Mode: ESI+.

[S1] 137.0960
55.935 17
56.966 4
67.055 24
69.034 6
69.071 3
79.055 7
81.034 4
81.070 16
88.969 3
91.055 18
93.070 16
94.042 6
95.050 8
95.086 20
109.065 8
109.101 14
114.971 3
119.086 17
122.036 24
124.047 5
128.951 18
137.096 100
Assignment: The ion is C9H13O+. Eluted at 3.5 min.
Peak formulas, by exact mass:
  67.055 C5H7+ (loss of C4H6O)
  69.034 C4H5O+ (loss of C5H8)
  69.071 C5H9+ (loss of C4H4O)
  79.055 C6H7+ (loss of C3H6O)
  81.034 C5H5O+ (loss of C4H8)
  81.070 C6H9+ (loss of C3H4O)
  91.055 C7H7+ (loss of C2H6O)
  93.070 C7H9+ (loss of C2H4O)
  94.042 C6H6O+•
  95.050 C6H7O+ (loss of C3H6)
  95.086 C7H11+ (loss of C2H2O)
  109.065 C7H9O+ (loss of C2H4)
  109.101 C8H13+ (loss of CO)
  119.086 C9H11+ (loss of H2O)
  137.096 C9H13O+ precursor

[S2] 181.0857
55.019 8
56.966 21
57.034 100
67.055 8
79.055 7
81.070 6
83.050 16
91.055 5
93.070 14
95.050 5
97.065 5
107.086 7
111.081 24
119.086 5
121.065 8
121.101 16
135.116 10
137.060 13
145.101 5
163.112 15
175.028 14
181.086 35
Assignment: The ion is C10H13O3+. Eluted at 3.5 min.
Peak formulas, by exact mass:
  55.019 C3H3O+ (loss of C7H10O2)
  57.034 C3H5O+ (loss of C7H8O2)
  67.055 C5H7+ (loss of C5H6O3)
  79.055 C6H7+ (loss of C4H6O3)
  81.070 C6H9+ (loss of C4H4O3)
  83.050 C5H7O+ (loss of C5H6O2)
  91.055 C7H7+ (loss of C3H6O3)
  93.070 C7H9+ (loss of C3H4O3)
  95.050 C6H7O+ (loss of C4H6O2)
  97.065 C6H9O+ (loss of C4H4O2)
  107.086 C8H11+ (loss of C2H2O3)
  111.081 C7H11O+ (loss of C3H2O2)
  119.086 C9H11+ (loss of CH2O3)
  121.065 C8H9O+ (loss of C2H4O2)
  137.060 C8H9O2+ (loss of C2H4O)
  181.086 C10H13O3+ precursor

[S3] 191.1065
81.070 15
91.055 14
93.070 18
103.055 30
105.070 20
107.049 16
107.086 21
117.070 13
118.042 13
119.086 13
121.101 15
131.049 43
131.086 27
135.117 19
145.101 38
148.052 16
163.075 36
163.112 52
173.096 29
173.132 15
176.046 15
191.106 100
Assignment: The ion is C12H15O2+. Eluted at 3.5 min.
Peak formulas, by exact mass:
  81.070 C6H9+ (loss of C6H6O2)
  91.055 C7H7+ (loss of C5H8O2)
  93.070 C7H9+ (loss of C5H6O2)
  103.055 C8H7+ (loss of C4H8O2)
  105.070 C8H9+ (loss of C4H6O2)
  107.049 C7H7O+ (loss of C5H8O)
  107.086 C8H11+ (loss of C4H4O2)
  117.070 C9H9+ (loss of C3H6O2)
  118.042 C8H6O+•
  119.086 C9H11+ (loss of C3H4O2)
  121.101 C9H13+ (loss of C3H2O2)
  131.049 C9H7O+ (loss of C3H8O)
  131.086 C10H11+ (loss of C2H4O2)
  135.117 C10H15+ (loss of C2O2)
  145.101 C11H13+ (loss of CH2O2)
  148.052 C9H8O2+•
  163.075 C10H11O2+ (loss of C2H4)
  163.112 C11H15O+ (loss of CO)
  173.096 C12H13O+ (loss of H2O)
  191.106 C12H15O2+ precursor

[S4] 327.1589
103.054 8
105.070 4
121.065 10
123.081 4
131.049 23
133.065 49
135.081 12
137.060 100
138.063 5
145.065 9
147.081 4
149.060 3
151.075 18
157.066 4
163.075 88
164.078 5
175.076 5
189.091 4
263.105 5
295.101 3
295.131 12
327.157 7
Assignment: The ion is C20H23O4+. Eluted at 3.4 min.
Peak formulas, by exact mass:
  103.054 C8H7+
  121.065 C8H9O+
  131.049 C9H7O+ (loss of C11H16O3)
  133.065 C9H9O+ (loss of C11H14O3)
  135.081 C9H11O+ (loss of C11H12O3)
  137.060 C8H9O2+ (loss of C12H14O2)
  145.065 C10H9O+ (loss of C10H14O3)
  151.075 C9H11O2+ (loss of C11H12O2)
  163.075 C10H11O2+ (loss of C10H12O2)
  175.076 C11H11O2+ (loss of C9H12O2)
  189.091 C12H13O2+ (loss of C8H10O2)
  327.157 C20H23O4+ precursor
Ranked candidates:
  Secoisolariciresinol, COc1cc(CC(CO)C(CO)Cc2ccc(O)c(OC)c2)ccc1O as [M+H-2H2O]+ (0.30)
  COc1ccc2c(c1)CC(C1COc3ccc(OC)cc3C1)CO2 as [M+H]+ (0.03)
  none of these (0.67)

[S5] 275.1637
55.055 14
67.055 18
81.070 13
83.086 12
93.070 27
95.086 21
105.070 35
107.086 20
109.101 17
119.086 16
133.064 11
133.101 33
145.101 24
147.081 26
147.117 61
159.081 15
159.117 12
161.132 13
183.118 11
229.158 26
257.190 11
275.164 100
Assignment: The ion is C17H23O3+. Eluted at 3.5 min.
Peak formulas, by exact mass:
  55.055 C4H7+
  67.055 C5H7+
  81.070 C6H9+ (loss of C11H14O3)
  83.086 C6H11+ (loss of C11H12O3)
  93.070 C7H9+ (loss of C10H14O3)
  95.086 C7H11+ (loss of C10H12O3)
  105.070 C8H9+ (loss of C9H14O3)
  107.086 C8H11+ (loss of C9H12O3)
  109.101 C8H13+ (loss of C9H10O3)
  119.086 C9H11+ (loss of C8H12O3)
  133.064 C9H9O+ (loss of C8H14O2)
  133.101 C10H13+ (loss of C7H10O3)
  145.101 C11H13+ (loss of C6H10O3)
  147.081 C10H11O+ (loss of C7H12O2)
  147.117 C11H15+ (loss of C6H8O3)
  159.081 C11H11O+ (loss of C6H12O2)
  159.117 C12H15+ (loss of C5H8O3)
  161.132 C12H17+ (loss of C5H6O3)
  183.118 C14H15+ (loss of C3H8O3)
  229.158 C16H21O+ (loss of CH2O2)
  275.164 C17H23O3+ precursor

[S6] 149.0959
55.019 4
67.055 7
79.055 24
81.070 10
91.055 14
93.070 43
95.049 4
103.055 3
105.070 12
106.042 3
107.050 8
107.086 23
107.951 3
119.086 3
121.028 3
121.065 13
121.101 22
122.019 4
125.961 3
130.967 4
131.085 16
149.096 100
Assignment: The ion is C10H13O+. Eluted at 3.5 min.
Peak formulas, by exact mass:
  55.019 C3H3O+ (loss of C7H10)
  67.055 C5H7+ (loss of C5H6O)
  79.055 C6H7+ (loss of C4H6O)
  81.070 C6H9+ (loss of C4H4O)
  91.055 C7H7+ (loss of C3H6O)
  93.070 C7H9+ (loss of C3H4O)
  95.049 C6H7O+ (loss of C4H6)
  103.055 C8H7+ (loss of C2H6O)
  105.070 C8H9+ (loss of C2H4O)
  107.050 C7H7O+ (loss of C3H6)
  107.086 C8H11+ (loss of C2H2O)
  119.086 C9H11+ (loss of CH2O)
  121.065 C8H9O+ (loss of C2H4)
  121.101 C9H13+ (loss of CO)
  131.085 C10H11+ (loss of H2O)
  149.096 C10H13O+ precursor

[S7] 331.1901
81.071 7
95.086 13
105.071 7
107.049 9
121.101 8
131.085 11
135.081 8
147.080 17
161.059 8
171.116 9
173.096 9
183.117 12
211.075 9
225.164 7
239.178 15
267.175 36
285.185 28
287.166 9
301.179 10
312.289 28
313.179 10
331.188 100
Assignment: The ion is C20H27O4+. Eluted at 3.5 min.
Peak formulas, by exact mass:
  81.071 C6H9+
  95.086 C7H11+
  107.049 C7H7O+
  121.101 C9H13+
  131.085 C10H11+
  135.081 C9H11O+ (loss of C11H16O3)
  147.080 C10H11O+ (loss of C10H16O3)
  171.116 C13H15+ (loss of C7H12O4)
  173.096 C12H13O+ (loss of C8H14O3)
  183.117 C14H15+ (loss of C6H12O4)
  225.164 C17H21+ (loss of C3H6O4)
  267.175 C19H23O+ (loss of CH2O2 + H2O)
  285.185 C19H25O2+ (loss of CH2O2)
  287.166 C18H23O3+ (loss of C2H4O)
  331.188 C20H27O4+ precursor
Ranked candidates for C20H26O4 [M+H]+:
  C=C1CC23CC1CC(=O)C2C1(C)CCCC2(C)C(=O)OC(C21)C3O (0.13)
  C=C1C(=O)C23CCC4C5(C)CCCC4(OC5=O)C2(C)CCC1(O)C3 (0.04)
  CC1(C(=O)O)CCCC2(C)C1CCC1(C=O)c3occc3CCC12 (0.03)
  none of these (0.80)

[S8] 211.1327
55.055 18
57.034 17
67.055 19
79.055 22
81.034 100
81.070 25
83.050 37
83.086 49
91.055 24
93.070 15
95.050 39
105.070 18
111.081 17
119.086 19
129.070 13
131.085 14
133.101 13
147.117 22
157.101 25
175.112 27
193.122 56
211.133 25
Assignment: The ion is C12H19O3+. Eluted at 3.5 min.
Peak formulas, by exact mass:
  55.055 C4H7+ (loss of C8H12O3)
  57.034 C3H5O+ (loss of C9H14O2)
  67.055 C5H7+ (loss of C7H12O3)
  79.055 C6H7+ (loss of C6H12O3)
  81.034 C5H5O+ (loss of C7H14O2)
  81.070 C6H9+ (loss of C6H10O3)
  83.050 C5H7O+ (loss of C7H12O2)
  83.086 C6H11+ (loss of C6H8O3)
  91.055 C7H7+ (loss of C5H12O3)
  93.070 C7H9+ (loss of C5H10O3)
  95.050 C6H7O+ (loss of C6H12O2)
  105.070 C8H9+ (loss of C4H10O3)
  111.081 C7H11O+ (loss of C5H8O2)
  119.086 C9H11+ (loss of C3H8O3)
  129.070 C10H9+ (loss of C2H10O3)
  131.085 C10H11+ (loss of C2H8O3)
  133.101 C10H13+ (loss of C2H6O3)
  147.117 C11H15+ (loss of CH2O2 + H2O)
  157.101 C12H13+ (loss of 3 H2O)
  175.112 C12H15O+ (loss of 2 H2O)
  193.122 C12H17O2+ (loss of H2O)
  211.133 C12H19O3+ precursor

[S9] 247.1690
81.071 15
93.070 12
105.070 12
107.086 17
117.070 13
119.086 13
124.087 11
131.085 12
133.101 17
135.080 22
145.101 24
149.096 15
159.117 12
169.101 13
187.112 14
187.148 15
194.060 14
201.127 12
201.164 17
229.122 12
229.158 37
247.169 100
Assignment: The ion is C16H23O2+. Eluted at 3.6 min.
Peak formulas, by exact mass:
  81.071 C6H9+ (loss of C10H14O2)
  93.070 C7H9+ (loss of C9H14O2)
  105.070 C8H9+ (loss of C8H14O2)
  107.086 C8H11+ (loss of C8H12O2)
  117.070 C9H9+ (loss of C7H14O2)
  119.086 C9H11+ (loss of C7H12O2)
  131.085 C10H11+ (loss of C6H12O2)
  133.101 C10H13+ (loss of C6H10O2)
  135.080 C9H11O+ (loss of C7H12O)
  145.101 C11H13+ (loss of C5H10O2)
  149.096 C10H13O+ (loss of C6H10O)
  159.117 C12H15+ (loss of C4H8O2)
  169.101 C13H13+ (loss of C3H10O2)
  187.112 C13H15O+ (loss of C3H8O)
  187.148 C14H19+ (loss of C2H4O2)
  201.127 C14H17O+ (loss of C2H6O)
  201.164 C15H21+ (loss of CH2O2)
  229.158 C16H21O+ (loss of H2O)
  247.169 C16H23O2+ precursor

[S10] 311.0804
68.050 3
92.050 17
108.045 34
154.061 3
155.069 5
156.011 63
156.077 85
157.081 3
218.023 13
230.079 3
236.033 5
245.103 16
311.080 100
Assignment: Neutral formula C12H14N4O4S ([M+H]+); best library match Sulfadimethoxine, SMILES COc1cc(NS(=O)(=O)c2ccc(N)cc2)nc(OC)n1. The spectrum does not separate it from Sulfadoxine (COc1ncnc(NS(=O)(=O)c2ccc(N)cc2)c1OC). Class: Benzenoids / Benzene and substituted derivatives. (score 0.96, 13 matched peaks). Eluted at 3.6 min.
Peak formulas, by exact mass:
  92.050 C6H6N+
  108.045 C6H6NO+
  154.061 C6H8N3O2+ (loss of C6H7NO2S)
  156.011 C6H6NO2S+ (loss of C6H9N3O2)
  156.077 C6H10N3O2+ (loss of C6H5NO2S)
  218.023 C6H8N3O4S+ (loss of C6H7N)
  245.103 C12H13N4O2+ (loss of H2O2S)
  311.080 C12H15N4O4S+ precursor

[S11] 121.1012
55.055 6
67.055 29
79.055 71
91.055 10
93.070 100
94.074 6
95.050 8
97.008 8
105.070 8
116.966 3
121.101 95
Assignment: The ion is C9H13+. Eluted at 3.5 min.
Peak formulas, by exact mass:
  55.055 C4H7+ (loss of C5H6)
  67.055 C5H7+ (loss of C4H6)
  79.055 C6H7+ (loss of C3H6)
  91.055 C7H7+ (loss of C2H6)
  93.070 C7H9+ (loss of C2H4)
  105.070 C8H9+ (loss of CH4)
  121.101 C9H13+ precursor

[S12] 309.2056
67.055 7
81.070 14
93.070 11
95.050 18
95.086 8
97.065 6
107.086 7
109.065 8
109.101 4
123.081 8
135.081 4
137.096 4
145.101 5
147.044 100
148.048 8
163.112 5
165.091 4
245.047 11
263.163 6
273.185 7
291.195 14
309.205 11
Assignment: The ion is C18H29O4+. Eluted at 3.4 min.
Peak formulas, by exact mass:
  67.055 C5H7+
  81.070 C6H9+
  93.070 C7H9+
  95.050 C6H7O+
  95.086 C7H11+
  97.065 C6H9O+
  107.086 C8H11+
  109.065 C7H9O+
  109.101 C8H13+
  123.081 C8H11O+ (loss of C10H18O3)
  135.081 C9H11O+ (loss of C9H18O3)
  137.096 C9H13O+ (loss of C9H16O3)
  145.101 C11H13+ (loss of C7H16O4)
  147.044 C9H7O2+ (loss of C9H22O2)
  163.112 C11H15O+ (loss of C7H14O3)
  165.091 C10H13O2+ (loss of C8H16O2)
  273.185 C18H25O2+ (loss of 2 H2O)
  309.205 C18H29O4+ precursor

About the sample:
Instrument: Q Exactive
Study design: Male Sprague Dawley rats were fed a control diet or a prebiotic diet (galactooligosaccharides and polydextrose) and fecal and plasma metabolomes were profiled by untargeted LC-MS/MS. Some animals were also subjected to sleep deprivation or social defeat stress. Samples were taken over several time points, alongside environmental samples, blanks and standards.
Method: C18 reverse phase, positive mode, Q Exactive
Run type: blank
Study: ONR Primary - Stool and Plasma
